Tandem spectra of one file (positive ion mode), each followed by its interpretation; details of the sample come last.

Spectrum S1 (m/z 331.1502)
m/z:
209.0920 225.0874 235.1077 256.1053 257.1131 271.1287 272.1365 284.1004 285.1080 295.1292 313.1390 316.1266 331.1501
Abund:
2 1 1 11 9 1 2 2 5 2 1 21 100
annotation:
[C10H13N2O3+] [C10H13N2O4+] [C12H15N2O3+] [C11H16N2O5+•] [C11H17N2O5+] [C12H19N2O5+] [C12H20N2O5+•] - [C12H17N2O6+] [C14H19N2O5+] [C14H21N2O6+] [C13H20N2O7+•] [precursor]
What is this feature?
Ion C14H23N2O7+, likely [M+H]+ of C14H22N2O7; structure open. Class: Carboxylic acids and derivatives. Confidence 1.00. Retention time: 1.2 min.

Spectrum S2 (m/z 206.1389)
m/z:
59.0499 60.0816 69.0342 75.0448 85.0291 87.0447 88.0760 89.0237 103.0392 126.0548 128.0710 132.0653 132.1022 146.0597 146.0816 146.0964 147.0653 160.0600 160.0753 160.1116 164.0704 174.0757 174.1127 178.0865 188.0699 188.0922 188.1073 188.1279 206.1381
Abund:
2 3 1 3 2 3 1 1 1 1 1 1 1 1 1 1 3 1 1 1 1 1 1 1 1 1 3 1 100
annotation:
[C3H7O+] [C3H10N+] [C4H5O+] [C3H7O2+] [C4H5O2+] [C4H7O2+] [C4H10NO+] [C3H5O3+] [C4H7O3+] [C6H8NO2+] [C6H10NO2+] [C5H10NO3+] [C6H14NO2+] - [C6H12NO3+] - [C6H11O4+] - - - - - [C8H16NO3+] - - - - [C9H18NO3+] [precursor]
Identity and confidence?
The ion is C9H20NO4+. Confidence 1.00. Retention time: 0.8 min.

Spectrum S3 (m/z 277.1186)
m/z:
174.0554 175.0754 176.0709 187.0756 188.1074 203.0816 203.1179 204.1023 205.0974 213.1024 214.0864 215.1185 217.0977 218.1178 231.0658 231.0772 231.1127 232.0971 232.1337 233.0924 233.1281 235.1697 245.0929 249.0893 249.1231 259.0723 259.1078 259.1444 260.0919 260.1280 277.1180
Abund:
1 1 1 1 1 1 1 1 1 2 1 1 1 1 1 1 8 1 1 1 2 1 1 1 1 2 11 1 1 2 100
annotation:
[C10H8NO2+] [C11H11O2+] [C10H10NO2+] [C12H11O2+] [C12H14NO+] [C11H11N2O2+] [C12H15N2O+] [C12H14NO2+] [C11H13N2O2+] [C13H13N2O+] [C13H12NO2+] [C13H15N2O+] [C12H13N2O2+] [C13H16NO2+] [C13H11O4+] [C12H11N2O3+] [C13H15N2O2+] [C13H14NO3+] - [C12H13N2O3+] [C13H17N2O2+] - [C13H13N2O3+] - [C13H17N2O3+] - [C14H15N2O3+] - [C14H14NO4+] - [precursor]
Annotation?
The ion is C14H17N2O4+. Confidence 1.00. Retention time: 1.5 min.

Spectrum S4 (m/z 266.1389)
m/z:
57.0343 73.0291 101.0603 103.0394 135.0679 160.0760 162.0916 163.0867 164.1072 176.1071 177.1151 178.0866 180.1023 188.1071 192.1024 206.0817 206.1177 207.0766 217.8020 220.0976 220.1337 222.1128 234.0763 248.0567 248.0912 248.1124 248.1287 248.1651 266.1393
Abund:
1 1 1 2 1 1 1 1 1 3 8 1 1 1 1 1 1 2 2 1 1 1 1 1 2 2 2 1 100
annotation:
[C3H5O+] [C3H5O2+] [C5H9O2+] [C4H7O3+] - [C10H10NO+] [C10H12NO+] - [C10H14NO+] [C11H14NO+] - [C10H12NO2+] [C10H14NO2+] [C12H14NO+] [C11H14NO2+] [C11H12NO3+] [C12H16NO2+] - - [C12H14NO3+] [C13H18NO2+] [C12H16NO3+] - - - - [C14H18NO3+] - [precursor]
Which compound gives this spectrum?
The ion is C14H20NO4+. Confidence 0.99. Retention time: 1.3 min.

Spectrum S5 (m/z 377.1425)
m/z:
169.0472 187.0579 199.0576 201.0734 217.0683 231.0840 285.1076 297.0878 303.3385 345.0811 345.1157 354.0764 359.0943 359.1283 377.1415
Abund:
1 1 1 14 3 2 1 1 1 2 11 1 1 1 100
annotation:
[C6H10NaO4+] [C6H12NaO5+] [C7H12NaO5+] [C7H14NaO5+] [C7H14NaO6+] [C8H16NaO6+] - - - - [C13H22NaO9+] - - - [precursor]
Annotation?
Ion C14H26NaO10+, likely [M+Na]+ of C14H26O10; structure open. Class: Organooxygen compounds. Confidence 0.95. Retention time: 1.1 min.

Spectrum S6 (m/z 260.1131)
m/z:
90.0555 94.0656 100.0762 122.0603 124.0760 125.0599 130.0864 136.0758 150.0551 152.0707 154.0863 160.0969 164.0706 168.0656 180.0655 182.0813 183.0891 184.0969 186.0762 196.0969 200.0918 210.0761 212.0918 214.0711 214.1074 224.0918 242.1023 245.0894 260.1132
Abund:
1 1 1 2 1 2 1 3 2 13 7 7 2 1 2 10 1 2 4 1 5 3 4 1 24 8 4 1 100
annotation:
[C3H8NO2+] [C6H8N+] [C5H10NO+] [C7H8NO+] [C7H10NO+] [C7H9O2+] [C6H12NO2+] [C8H10NO+] [C8H8NO2+] [C8H10NO2+] [C8H12NO2+] [C7H14NO3+] [C9H10NO2+] [C8H10NO3+] [C9H10NO3+] [C9H12NO3+] - [C9H14NO3+] [C8H12NO4+] [C10H14NO3+] [C9H14NO4+] [C10H12NO4+] [C10H14NO4+] [C9H12NO5+] [C10H16NO4+] [C11H14NO4+] [C11H16NO5+] - [precursor]
What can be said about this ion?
Ion C11H18NO6+, likely [M+H]+ of C11H17NO6; structure open. Class: Carboxylic acids and derivatives. Confidence 0.97. Retention time: 1.2 min.

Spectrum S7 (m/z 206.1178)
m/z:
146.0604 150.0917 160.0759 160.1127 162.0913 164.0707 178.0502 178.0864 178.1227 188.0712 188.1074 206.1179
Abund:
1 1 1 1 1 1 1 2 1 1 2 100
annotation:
[C9H8NO+] [C9H12NO+] [C10H10NO+] [C11H14N+] [C10H12NO+] [C9H10NO2+] - [C10H12NO2+] [C11H16NO+] - [C12H14NO+] [precursor]
What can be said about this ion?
The ion is C12H16NO2+. Confidence 1.00. Retention time: 1.4 min.

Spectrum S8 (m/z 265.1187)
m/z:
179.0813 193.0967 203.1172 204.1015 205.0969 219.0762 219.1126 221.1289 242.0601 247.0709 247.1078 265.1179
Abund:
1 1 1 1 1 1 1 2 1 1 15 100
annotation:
[C9H11N2O2+] [C10H13N2O2+] - [C12H14NO2+] [C11H13N2O2+] [C11H11N2O3+] [C12H15N2O2+] [C12H17N2O2+] - - [C13H15N2O3+] [precursor]
Which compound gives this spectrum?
Ion C13H17N2O4+, likely [M+H]+ of C13H16N2O4; structure open. Confidence 0.71. Retention time: 1.3 min.

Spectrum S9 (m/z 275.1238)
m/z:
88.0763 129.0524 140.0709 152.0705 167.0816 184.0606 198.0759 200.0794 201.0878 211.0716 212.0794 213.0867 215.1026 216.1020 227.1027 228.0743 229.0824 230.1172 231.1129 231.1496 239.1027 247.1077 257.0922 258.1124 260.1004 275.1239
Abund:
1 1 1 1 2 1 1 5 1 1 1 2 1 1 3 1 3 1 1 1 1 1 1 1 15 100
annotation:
[C4H10NO+] - [C7H10NO2+] [C8H10NO2+] [C8H11N2O2+] [C8H10NO4+] [C9H12NO4+] [C8H12N2O4+•] [C8H13N2O4+] [C9H11N2O4+] - [C9H13N2O4+] [C9H15N2O4+] - [C10H15N2O4+] - [C9H13N2O5+] - - - [C11H15N2O4+] - - - [C10H16N2O6+•] [precursor]
Identity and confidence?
Ion C11H19N2O6+, likely [M+H]+ of C11H18N2O6; structure open. Confidence 0.96. Retention time: 1.2 min.

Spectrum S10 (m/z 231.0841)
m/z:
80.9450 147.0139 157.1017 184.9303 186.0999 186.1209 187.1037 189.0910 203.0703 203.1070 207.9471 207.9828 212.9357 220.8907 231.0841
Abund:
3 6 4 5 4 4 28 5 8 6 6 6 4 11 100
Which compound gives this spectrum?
Unassigned. Retention time: 1.0 min.

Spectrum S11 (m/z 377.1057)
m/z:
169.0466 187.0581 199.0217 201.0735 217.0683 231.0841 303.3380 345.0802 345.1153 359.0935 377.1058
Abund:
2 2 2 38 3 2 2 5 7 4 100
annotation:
[C6H10NaO4+] [C6H12NaO5+] [C6H8NaO6+] [C7H14NaO5+] [C7H14NaO6+] [C8H16NaO6+] - [C12H18NaO10+] - - [precursor]
Best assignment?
Ion C13H22NaO11+, likely [M+Na]+ of C13H22O11; structure open. Confidence 0.97. Retention time: 1.1 min.

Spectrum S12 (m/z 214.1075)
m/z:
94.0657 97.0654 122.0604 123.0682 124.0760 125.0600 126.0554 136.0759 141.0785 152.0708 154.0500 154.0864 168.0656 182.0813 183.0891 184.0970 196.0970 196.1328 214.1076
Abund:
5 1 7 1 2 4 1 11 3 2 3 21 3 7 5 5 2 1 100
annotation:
[C6H8N+] [C6H9O+] [C7H8NO+] - [C7H10NO+] [C7H9O2+] [C6H8NO2+] [C8H10NO+] - [C8H10NO2+] [C7H8NO3+] [C8H12NO2+] [C8H10NO3+] [C9H12NO3+] [C9H13NO3+•] [C9H14NO3+] [C10H14NO3+] - [precursor]
What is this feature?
The ion is C10H16NO4+. Confidence 0.99. Retention time: 1.3 min.

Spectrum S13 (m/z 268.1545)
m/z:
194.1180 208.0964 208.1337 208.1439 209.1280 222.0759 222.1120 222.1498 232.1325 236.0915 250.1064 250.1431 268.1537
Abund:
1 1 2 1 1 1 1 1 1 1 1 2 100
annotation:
[C11H16NO2+] [C11H14NO3+] [C12H18NO2+] - - - [C12H16NO3+] [C13H20NO2+] - - - - [precursor]
Best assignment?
The ion is C14H22NO4+. Confidence 0.96. Retention time: 1.4 min.

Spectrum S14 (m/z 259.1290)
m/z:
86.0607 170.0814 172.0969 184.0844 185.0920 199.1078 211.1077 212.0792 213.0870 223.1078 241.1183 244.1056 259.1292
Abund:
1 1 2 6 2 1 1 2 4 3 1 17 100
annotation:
[C4H8NO+] [C8H12NO3+] [C8H14NO3+] [C8H12N2O3+•] [C8H13N2O3+] [C9H15N2O3+] [C10H15N2O3+] [C9H12N2O4+•] [C9H13N2O4+] [C11H15N2O3+] [C11H17N2O4+] [C10H16N2O5+•] [precursor]
Best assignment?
Ion C11H19N2O5+, likely [M+H]+ of C11H18N2O5; structure open. Confidence 0.99. Retention time: 1.1 min.
Chance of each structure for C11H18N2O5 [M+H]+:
29% aplysiapalythine C, CN=C1CC(O)(CO)CC(NCC(=O)O)=C1OC
6% COC1=C(NC=C(O)CO)CC(O)(CO)CC1=N (in silico)
65% other

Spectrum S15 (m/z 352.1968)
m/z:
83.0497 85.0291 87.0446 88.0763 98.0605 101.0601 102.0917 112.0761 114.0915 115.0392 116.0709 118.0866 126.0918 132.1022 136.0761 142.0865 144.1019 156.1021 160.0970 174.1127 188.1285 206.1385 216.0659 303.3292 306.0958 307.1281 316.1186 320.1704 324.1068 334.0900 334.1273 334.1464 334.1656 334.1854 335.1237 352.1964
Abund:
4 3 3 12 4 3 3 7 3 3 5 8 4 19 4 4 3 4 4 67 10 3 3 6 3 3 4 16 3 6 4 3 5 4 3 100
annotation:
[C5H7O+] [C4H5O2+] [C4H7O2+] [C4H10NO+] [C5H8NO+] [C5H9O2+] [C5H12NO+] [C6H10NO+] [C6H12NO+] [C5H7O3+] [C5H10NO2+] [C5H12NO2+] [C7H12NO+] [C6H14NO2+] [C8H10NO+] [C7H12NO2+] [C7H14NO2+] [C8H14NO2+] [C7H14NO3+] [C8H16NO3+] [C9H18NO3+] [C9H20NO4+] - - - - - [C14H26NO7+] - - - - - - - [precursor]
Annotation?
Ion formula probably C15H30NO8+. Confidence 0.79. Retention time: 1.3 min.

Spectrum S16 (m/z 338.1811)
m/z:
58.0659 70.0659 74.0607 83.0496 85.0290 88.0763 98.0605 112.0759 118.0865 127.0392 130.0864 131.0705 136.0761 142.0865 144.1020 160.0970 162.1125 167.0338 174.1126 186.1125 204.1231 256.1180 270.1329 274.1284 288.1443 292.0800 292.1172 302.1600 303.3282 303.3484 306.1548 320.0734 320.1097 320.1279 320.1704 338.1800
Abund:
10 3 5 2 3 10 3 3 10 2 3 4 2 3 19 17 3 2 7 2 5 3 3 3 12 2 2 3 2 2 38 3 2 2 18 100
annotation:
[C3H8N+] [C4H8N+] [C3H8NO+] [C5H7O+] [C4H5O2+] [C4H10NO+] [C5H8NO+] [C6H10NO+] [C5H12NO2+] [C6H7O3+] [C6H12NO2+] [C6H11O3+] [C8H10NO+] [C7H12NO2+] [C7H14NO2+] [C7H14NO3+] [C7H16NO3+] [C8H7O4+] [C8H16NO3+] [C9H16NO3+] [C9H18NO4+] [C12H18NO5+] - [C12H20NO6+] [C13H22NO6+] - - [C14H24NO6+] - - [C13H24NO7+] - - - [C14H26NO7+] [precursor]
Identity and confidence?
The ion is C14H28NO8+. Confidence 1.00. Retention time: 1.2 min.

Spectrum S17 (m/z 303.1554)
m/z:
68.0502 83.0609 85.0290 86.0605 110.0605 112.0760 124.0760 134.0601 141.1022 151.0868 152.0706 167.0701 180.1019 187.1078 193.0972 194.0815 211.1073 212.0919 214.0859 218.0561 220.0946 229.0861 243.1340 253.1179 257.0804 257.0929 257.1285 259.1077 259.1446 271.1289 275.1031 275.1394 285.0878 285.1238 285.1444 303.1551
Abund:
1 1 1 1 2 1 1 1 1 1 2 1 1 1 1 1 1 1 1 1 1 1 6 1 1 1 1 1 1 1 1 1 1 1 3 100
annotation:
[C4H6N+] [C4H7N2+] [C4H5O2+] [C4H8NO+] [C6H8NO+] [C6H10NO+] [C7H10NO+] [C8H8NO+] [C7H13N2O+] [C8H11N2O+] [C8H10NO2+] [C9H11O3+] [C10H14NO2+] [C8H15N2O3+] [C10H13N2O2+] [C10H12NO3+] [C10H15N2O3+] [C10H14NO4+] [C13H12NO2+] - - - [C11H19N2O4+] - - - - - - [C12H19N2O5+] - - - - [C13H21N2O5+] [precursor]
What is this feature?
Ion formula probably C13H23N2O6+. Confidence 0.72. Retention time: 1.4 min.

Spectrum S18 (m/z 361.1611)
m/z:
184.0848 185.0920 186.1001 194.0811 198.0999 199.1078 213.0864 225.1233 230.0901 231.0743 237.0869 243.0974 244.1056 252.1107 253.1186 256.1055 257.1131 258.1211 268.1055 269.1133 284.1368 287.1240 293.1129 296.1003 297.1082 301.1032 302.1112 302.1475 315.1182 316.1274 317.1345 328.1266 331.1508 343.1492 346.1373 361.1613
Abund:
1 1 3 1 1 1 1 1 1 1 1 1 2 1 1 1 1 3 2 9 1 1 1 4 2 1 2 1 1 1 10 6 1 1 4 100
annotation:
- [C8H13N2O3+] - [C10H12NO3+] - [C9H15N2O3+] - [C11H17N2O3+] - - - [C10H15N2O5+] [C10H16N2O5+•] [C12H16N2O4+•] [C12H17N2O4+] [C11H16N2O5+•] [C11H17N2O5+] [C11H18N2O5+•] [C12H16N2O5+•] [C12H17N2O5+] [C13H20N2O5+•] [C12H19N2O6+] [C14H17N2O5+] [C13H16N2O6+•] [C13H17N2O6+] [C12H17N2O7+] [C12H18N2O7+•] [C13H22N2O6+•] - - [C13H21N2O7+] [C14H20N2O7+•] [C14H23N2O7+] - [C14H22N2O8+•] [precursor]
Which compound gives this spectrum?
Ion C15H25N2O8+, likely [M+H]+ of C15H24N2O8; structure open. Class: Carboxylic acids and derivatives. Confidence 0.99. Retention time: 1.0 min.

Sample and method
Listed for the study as a whole: Synechococcus, environmental samples
Mass spectrometer: Orbitrap QExactive HF
Preparation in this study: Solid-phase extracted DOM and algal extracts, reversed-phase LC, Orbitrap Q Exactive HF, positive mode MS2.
Material: mixture of algal extract and marine DOM
Project: DOM Interlab-LCMS 2021 - lab15
Repository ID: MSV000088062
